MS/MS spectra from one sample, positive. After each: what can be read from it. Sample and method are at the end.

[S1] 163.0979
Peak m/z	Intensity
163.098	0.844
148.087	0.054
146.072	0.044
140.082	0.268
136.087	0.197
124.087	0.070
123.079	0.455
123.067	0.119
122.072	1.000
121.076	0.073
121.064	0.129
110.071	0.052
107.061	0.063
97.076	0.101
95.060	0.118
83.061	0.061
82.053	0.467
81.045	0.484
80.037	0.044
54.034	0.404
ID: Ion formula C8H11N4+; adduct and structure open. (p = 1.00). It comes off at 442 s.
Fragment ions: 163.098: C8H11N4+ precursor | 146.072: C8H8N3+ | 136.087: C7H10N3+ | 124.087: C6H10N3+ | 123.079: C6H9N3+• | 123.067: C5H7N4+ | 122.072: C6H8N3+ | 121.076: C7H9N2+ | 121.064: C6H7N3+• | 110.071: C5H8N3+ | 107.061: C6H7N2+ | 97.076: C5H9N2+ | 95.060: C5H7N2+ | 83.061: C4H7N2+ | 81.045: C4H5N2+ | 54.034: C3H4N+

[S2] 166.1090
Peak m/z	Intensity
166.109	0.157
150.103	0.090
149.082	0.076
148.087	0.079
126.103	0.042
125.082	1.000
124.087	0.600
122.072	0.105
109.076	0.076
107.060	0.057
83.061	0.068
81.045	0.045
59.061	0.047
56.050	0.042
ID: Ion formula C7H12N5+; adduct and structure open. (p = 1.00). It comes off at 442 s.
Fragment ions: 166.109: C7H12N5+ precursor | 149.082: C7H9N4+ | 126.103: C6H12N3+ | 125.082: C5H9N4+ | 124.087: C6H10N3+ | 122.072: C6H8N3+ | 109.076: C6H9N2+ | 107.060: C6H7N2+ | 83.061: C4H7N2+ | 81.045: C4H5N2+ | 59.061: C2H7N2+ | 56.050: C3H6N+

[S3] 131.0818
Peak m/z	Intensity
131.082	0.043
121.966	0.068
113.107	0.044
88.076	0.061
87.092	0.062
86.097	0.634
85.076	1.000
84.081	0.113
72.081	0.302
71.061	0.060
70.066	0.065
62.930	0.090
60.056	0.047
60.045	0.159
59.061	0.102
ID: Likely formula C5H10N2O2 ([M+H]+, ion C5H11N2O2+). (p = 0.92). It comes off at 443 s.
Fragment ions: 131.082: C5H11N2O2+ precursor | 88.076: C4H10NO+ | 87.092: C4H11N2+ | 85.076: C4H9N2+ | 72.081: C4H10N+ | 71.061: C3H7N2+ | 70.066: C4H8N+ | 60.045: C2H6NO+ | 59.061: C2H7N2+

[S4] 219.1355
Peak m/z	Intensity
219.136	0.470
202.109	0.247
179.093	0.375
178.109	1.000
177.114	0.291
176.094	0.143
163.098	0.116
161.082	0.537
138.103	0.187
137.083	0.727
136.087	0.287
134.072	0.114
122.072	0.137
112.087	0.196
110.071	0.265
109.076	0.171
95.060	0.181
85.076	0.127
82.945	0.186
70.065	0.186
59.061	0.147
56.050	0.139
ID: Ion formula C10H15N6+; adduct and structure open. (p = 0.97). It comes off at 441 s.
Fragment ions: 219.136: C10H15N6+ precursor | 202.109: C10H12N5+ | 178.109: C8H12N5+ | 176.094: C8H10N5+ | 163.098: C8H11N4+ | 161.082: C8H9N4+ | 138.103: C7H12N3+ | 137.083: C6H9N4+ | 136.087: C7H10N3+ | 134.072: C7H8N3+ | 122.072: C6H8N3+ | 112.087: C5H10N3+ | 110.071: C5H8N3+ | 109.076: C6H9N2+ | 95.060: C5H7N2+ | 85.076: C4H9N2+ | 70.065: C4H8N+ | 59.061: C2H7N2+ | 56.050: C3H6N+

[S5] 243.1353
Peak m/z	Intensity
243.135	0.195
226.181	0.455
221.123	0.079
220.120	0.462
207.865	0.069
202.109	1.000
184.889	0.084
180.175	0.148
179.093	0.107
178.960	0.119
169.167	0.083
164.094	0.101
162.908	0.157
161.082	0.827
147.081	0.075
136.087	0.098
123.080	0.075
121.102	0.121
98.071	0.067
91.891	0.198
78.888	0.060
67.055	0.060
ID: Ion formula C12H15N6+; adduct and structure open. Another ion of the same compound would help confirm this. (p = 0.97). It comes off at 443 s.
Fragment ions: 243.135: C12H15N6+ precursor | 202.109: C10H12N5+ | 164.094: C7H10N5+ | 161.082: C8H9N4+ | 136.087: C7H10N3+ | 98.071: C4H8N3+ | 67.055: C5H7+

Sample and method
Source: Homo sapiens
Mass spectrometer: Q Exactive
Study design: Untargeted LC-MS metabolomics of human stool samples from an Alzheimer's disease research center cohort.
Material: stool
Study: U19 Stanford ADRC Samples
